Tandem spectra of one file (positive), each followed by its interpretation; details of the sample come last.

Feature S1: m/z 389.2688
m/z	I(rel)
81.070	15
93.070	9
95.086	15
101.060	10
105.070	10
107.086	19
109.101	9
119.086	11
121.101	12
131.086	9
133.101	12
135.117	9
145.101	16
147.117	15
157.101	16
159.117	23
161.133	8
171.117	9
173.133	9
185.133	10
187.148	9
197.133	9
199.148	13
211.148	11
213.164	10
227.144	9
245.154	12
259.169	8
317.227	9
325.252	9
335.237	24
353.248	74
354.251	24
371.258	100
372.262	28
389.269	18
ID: Ion formula C24H37O4+; adduct and structure open. Likely class: Steroids and steroid derivatives. Retention time: 3.6 min.
Assigned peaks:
  m/z 81.070 C6H9+
  m/z 93.070 C7H9+
  m/z 95.086 C7H11+
  m/z 101.060 C5H9O2+
  m/z 105.070 C8H9+
  m/z 107.086 C8H11+
  m/z 109.101 C8H13+
  m/z 119.086 C9H11+
  m/z 131.086 C10H11+
  m/z 135.117 C10H15+
  m/z 145.101 C11H13+
  m/z 147.117 C11H15+
  m/z 157.101 C12H13+
  m/z 159.117 C12H15+
  m/z 161.133 C12H17+
  m/z 171.117 C13H15+
  m/z 173.133 C13H17+
  m/z 185.133 C14H17+
  m/z 187.148 C14H19+
  m/z 197.133 C15H17+
  m/z 199.148 C15H19+
  m/z 211.148 C16H19+
  m/z 213.164 C16H21+
  m/z 227.144 C16H19O+
  m/z 245.154 C16H21O2+
  m/z 259.169 C17H23O2+
  m/z 317.227 C24H29+ loss of H8O4
  m/z 325.252 C23H33O+ loss of CH2O2 + H2O
  m/z 335.237 C24H31O+ loss of 3 H2O
  m/z 353.248 C24H33O2+ loss of 2 H2O
  m/z 371.258 C24H35O3+ loss of H2O
  m/z 389.269 precursor

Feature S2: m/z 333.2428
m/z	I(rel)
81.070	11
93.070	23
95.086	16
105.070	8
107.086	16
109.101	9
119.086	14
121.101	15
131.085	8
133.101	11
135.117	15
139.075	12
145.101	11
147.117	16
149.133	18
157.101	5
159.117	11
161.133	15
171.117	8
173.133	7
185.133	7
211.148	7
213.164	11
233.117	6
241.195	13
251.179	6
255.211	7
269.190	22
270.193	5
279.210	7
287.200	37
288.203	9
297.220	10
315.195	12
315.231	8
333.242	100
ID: C21H33O3+; most likely C21H32O3 as [M+H]+. No structure assigned. Retention time: 3.6 min.
Assigned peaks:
  m/z 81.070 C6H9+
  m/z 93.070 C7H9+
  m/z 95.086 C7H11+
  m/z 105.070 C8H9+
  m/z 107.086 C8H11+
  m/z 109.101 C8H13+
  m/z 119.086 C9H11+
  m/z 131.085 C10H11+
  m/z 135.117 C10H15+
  m/z 139.075 C8H11O2+
  m/z 145.101 C11H13+
  m/z 147.117 C11H15+
  m/z 149.133 C11H17+
  m/z 157.101 C12H13+
  m/z 159.117 C12H15+
  m/z 161.133 C12H17+
  m/z 171.117 C13H15+
  m/z 173.133 C13H17+
  m/z 185.133 C14H17+
  m/z 213.164 C16H21+
  m/z 233.117 C14H17O3+
  m/z 241.195 C18H25+ loss of C3H8O3
  m/z 251.179 C19H23+ loss of C2H10O3
  m/z 255.211 C19H27+ loss of C2H6O3
  m/z 269.190 C19H25O+ loss of C2H8O2
  m/z 279.210 C21H27+ loss of 3 H2O
  m/z 287.200 C19H27O2+ loss of C2H6O
  m/z 297.220 C21H29O+ loss of 2 H2O
  m/z 315.231 C21H31O2+ loss of H2O
  m/z 333.242 precursor
Chance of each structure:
  5beta-dihydrodeoxycorticosterone, CC12CCC(=O)CC1CCC1C2CCC2(C)C(C(=O)CO)CCC12 as [M+H]+: 0.15
  oxymetholone, CC12CC(=CO)C(=O)CC1CCC1C2CCC2(C)C1CCC2(C)O as [M+H]+: 0.12
  Alfaxalone, CC(=O)C1CCC2C3CCC4CC(O)CCC4(C)C3C(=O)CC12C as [M+H]+: 0.06
  Tetrahydrodeoxycortisol, CC12CCC(O)CC1CCC1C2CCC2(C)C1CCC2(O)C(=O)CO as [M+H-H2O]+: 0.04
  something else: 0.63

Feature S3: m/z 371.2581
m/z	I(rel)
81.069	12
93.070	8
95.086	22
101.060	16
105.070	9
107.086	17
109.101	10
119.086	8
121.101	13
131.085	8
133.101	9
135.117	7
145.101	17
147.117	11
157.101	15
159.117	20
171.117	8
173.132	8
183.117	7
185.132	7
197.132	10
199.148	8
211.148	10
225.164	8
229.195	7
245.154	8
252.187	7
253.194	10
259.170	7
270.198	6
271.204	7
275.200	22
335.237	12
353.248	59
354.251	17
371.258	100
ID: Ion formula C24H35O3+; adduct and structure open. Likely class: Steroids and steroid derivatives. Retention time: 3.6 min.
Assigned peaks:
  m/z 81.069 C6H9+
  m/z 93.070 C7H9+
  m/z 95.086 C7H11+
  m/z 101.060 C5H9O2+
  m/z 105.070 C8H9+
  m/z 107.086 C8H11+
  m/z 109.101 C8H13+
  m/z 119.086 C9H11+
  m/z 131.085 C10H11+
  m/z 135.117 C10H15+
  m/z 145.101 C11H13+
  m/z 147.117 C11H15+
  m/z 157.101 C12H13+
  m/z 159.117 C12H15+
  m/z 171.117 C13H15+
  m/z 173.132 C13H17+
  m/z 183.117 C14H15+
  m/z 185.132 C14H17+
  m/z 197.132 C15H17+
  m/z 199.148 C15H19+
  m/z 211.148 C16H19+
  m/z 225.164 C17H21+
  m/z 229.195 C17H25+
  m/z 245.154 C16H21O2+
  m/z 253.194 C19H25+
  m/z 259.170 C17H23O2+
  m/z 271.204 C19H27O+
  m/z 275.200 C18H27O2+ loss of C6H8O
  m/z 335.237 C24H31O+ loss of 2 H2O
  m/z 353.248 C24H33O2+ loss of H2O
  m/z 371.258 precursor

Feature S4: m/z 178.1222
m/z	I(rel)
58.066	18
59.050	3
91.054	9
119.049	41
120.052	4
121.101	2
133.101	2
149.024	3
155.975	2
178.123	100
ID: Ion formula C11H16NO+; adduct and structure open. Retention time: 3.6 min.
Assigned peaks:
  m/z 58.066 C3H8N+
  m/z 59.050 C3H7O+
  m/z 91.054 C7H7+ loss of C4H9NO
  m/z 119.049 C8H7O+ loss of C3H9N
  m/z 178.123 precursor
Chance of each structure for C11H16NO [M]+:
  (3-formylphenyl)methyl-trimethylazanium, C[N+](C)(C)Cc1cccc(C=O)c1: 0.30
  (2-formylphenyl)methyl-trimethylazanium, C[N+](C)(C)Cc1ccccc1C=O: 0.27
  trimethyl(phenacyl)azanium, C[N+](C)(C)CC(=O)c1ccccc1: 0.16
  (4-formylphenyl)methyl-trimethylazanium, C[N+](C)(C)Cc1ccc(C=O)cc1: 0.04
  something else: 0.23

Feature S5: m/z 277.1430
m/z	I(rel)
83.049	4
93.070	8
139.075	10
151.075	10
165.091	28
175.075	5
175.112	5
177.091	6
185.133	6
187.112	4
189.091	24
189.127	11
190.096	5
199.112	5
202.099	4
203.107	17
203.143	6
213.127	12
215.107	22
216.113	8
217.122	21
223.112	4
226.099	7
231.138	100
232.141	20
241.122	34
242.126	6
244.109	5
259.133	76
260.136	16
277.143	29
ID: Ion formula C16H21O4+; adduct and structure open. Retention time: 3.6 min.
Assigned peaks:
  m/z 83.049 C5H7O+
  m/z 93.070 C7H9+
  m/z 139.075 C8H11O2+
  m/z 151.075 C9H11O2+
  m/z 165.091 C10H13O2+
  m/z 175.075 C11H11O2+
  m/z 175.112 C12H15O+
  m/z 177.091 C11H13O2+
  m/z 185.133 C14H17+ loss of C2H4O4
  m/z 187.112 C13H15O+ loss of C3H6O3
  m/z 189.091 C12H13O2+ loss of C4H8O2
  m/z 189.127 C13H17O+ loss of C3H4O3
  m/z 199.112 C14H15O+ loss of C2H6O3
  m/z 203.107 C13H15O2+ loss of C3H6O2
  m/z 203.143 C14H19O+ loss of C2H2O3
  m/z 213.127 C15H17O+ loss of CH2O2 + H2O
  m/z 215.107 C14H15O2+ loss of C2H6O2
  m/z 217.122 C14H17O2+ loss of C2H4O2
  m/z 223.112 C16H15O+ loss of 3 H2O
  m/z 231.138 C15H19O2+ loss of CH2O2
  m/z 241.122 C16H17O2+ loss of 2 H2O
  m/z 259.133 C16H19O3+ loss of H2O
  m/z 277.143 precursor

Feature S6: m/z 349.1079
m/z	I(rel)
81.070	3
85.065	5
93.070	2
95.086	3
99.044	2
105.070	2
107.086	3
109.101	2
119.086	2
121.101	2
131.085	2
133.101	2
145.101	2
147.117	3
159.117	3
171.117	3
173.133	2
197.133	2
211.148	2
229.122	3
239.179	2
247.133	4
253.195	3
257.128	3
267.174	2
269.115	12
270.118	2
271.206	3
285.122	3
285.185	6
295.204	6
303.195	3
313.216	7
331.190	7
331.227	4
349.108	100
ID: C16H22NaO5S+; most likely C16H22O5S as [M+Na]+. No structure assigned. Retention time: 3.6 min.
Assigned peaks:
  m/z 81.070 C6H9+
  m/z 85.065 C5H9O+
  m/z 93.070 C7H9+
  m/z 95.086 C7H11+
  m/z 99.044 C5H7O2+
  m/z 105.070 C8H9+
  m/z 107.086 C8H11+
  m/z 109.101 C8H13+
  m/z 119.086 C9H11+
  m/z 131.085 C10H11+
  m/z 145.101 C11H13+
  m/z 147.117 C11H15+
  m/z 159.117 C12H15+
  m/z 171.117 C13H15+
  m/z 173.133 C13H17+
  m/z 247.133 C15H19O3+
  m/z 269.115 C15H18NaO3+ loss of CH4O2S
  m/z 349.108 precursor

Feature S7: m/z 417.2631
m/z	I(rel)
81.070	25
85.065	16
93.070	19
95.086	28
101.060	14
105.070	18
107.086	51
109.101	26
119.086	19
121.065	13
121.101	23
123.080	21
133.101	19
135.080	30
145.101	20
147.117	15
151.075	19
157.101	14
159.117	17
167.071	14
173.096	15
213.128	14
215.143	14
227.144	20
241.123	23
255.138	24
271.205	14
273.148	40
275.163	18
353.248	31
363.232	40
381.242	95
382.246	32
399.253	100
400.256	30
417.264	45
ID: Ion formula C25H37O5+; adduct and structure open. Likely class: Prenol lipids. Retention time: 3.6 min.
Assigned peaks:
  m/z 81.070 C6H9+
  m/z 85.065 C5H9O+
  m/z 93.070 C7H9+
  m/z 95.086 C7H11+
  m/z 101.060 C5H9O2+
  m/z 105.070 C8H9+
  m/z 107.086 C8H11+
  m/z 109.101 C8H13+
  m/z 119.086 C9H11+
  m/z 121.065 C8H9O+
  m/z 123.080 C8H11O+
  m/z 135.080 C9H11O+
  m/z 145.101 C11H13+
  m/z 147.117 C11H15+
  m/z 151.075 C9H11O2+
  m/z 157.101 C12H13+
  m/z 159.117 C12H15+
  m/z 167.071 C9H11O3+
  m/z 173.096 C12H13O+
  m/z 213.128 C15H17O+
  m/z 215.143 C15H19O+
  m/z 227.144 C16H19O+
  m/z 241.123 C16H17O2+
  m/z 255.138 C17H19O2+
  m/z 271.205 C19H27O+
  m/z 273.148 C17H21O3+
  m/z 275.163 C17H23O3+
  m/z 353.248 C24H33O2+ loss of CH2O2 + H2O
  m/z 363.232 C25H31O2+ loss of 3 H2O
  m/z 381.242 C25H33O3+ loss of 2 H2O
  m/z 399.253 C25H35O4+ loss of H2O
  m/z 417.264 precursor

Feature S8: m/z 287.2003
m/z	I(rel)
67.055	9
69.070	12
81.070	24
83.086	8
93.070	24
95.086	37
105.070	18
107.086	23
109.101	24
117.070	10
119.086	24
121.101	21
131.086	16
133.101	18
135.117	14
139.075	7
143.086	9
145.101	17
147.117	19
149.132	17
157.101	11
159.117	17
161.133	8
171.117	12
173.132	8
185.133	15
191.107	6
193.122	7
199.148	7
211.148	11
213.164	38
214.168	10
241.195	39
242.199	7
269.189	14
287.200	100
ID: Ion formula C19H27O2+; adduct and structure open. Possibly an in-source product of S2. Retention time: 3.7 min.
Assigned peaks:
  m/z 67.055 C5H7+
  m/z 69.070 C5H9+
  m/z 81.070 C6H9+
  m/z 83.086 C6H11+
  m/z 93.070 C7H9+
  m/z 95.086 C7H11+
  m/z 105.070 C8H9+
  m/z 107.086 C8H11+
  m/z 109.101 C8H13+
  m/z 117.070 C9H9+
  m/z 119.086 C9H11+
  m/z 131.086 C10H11+
  m/z 135.117 C10H15+
  m/z 139.075 C8H11O2+
  m/z 143.086 C11H11+
  m/z 145.101 C11H13+
  m/z 147.117 C11H15+
  m/z 149.132 C11H17+
  m/z 157.101 C12H13+
  m/z 159.117 C12H15+
  m/z 161.133 C12H17+
  m/z 171.117 C13H15+
  m/z 173.132 C13H17+
  m/z 185.133 C14H17+
  m/z 191.107 C12H15O2+ loss of C7H12
  m/z 193.122 C12H17O2+ loss of C7H10
  m/z 199.148 C15H19+ loss of C4H8O2
  m/z 211.148 C16H19+ loss of C3H8O2
  m/z 213.164 C16H21+ loss of C3H6O2
  m/z 241.195 C18H25+ loss of CH2O2
  m/z 269.189 C19H25O+ loss of H2O
  m/z 287.200 precursor

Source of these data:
Source: Rattus norvegicus
Acquired on: Q Exactive
Preparation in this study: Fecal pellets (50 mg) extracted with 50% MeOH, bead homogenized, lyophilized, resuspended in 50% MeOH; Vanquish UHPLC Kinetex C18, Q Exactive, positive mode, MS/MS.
Material: feces
Study: ONR RatStudy
Accession: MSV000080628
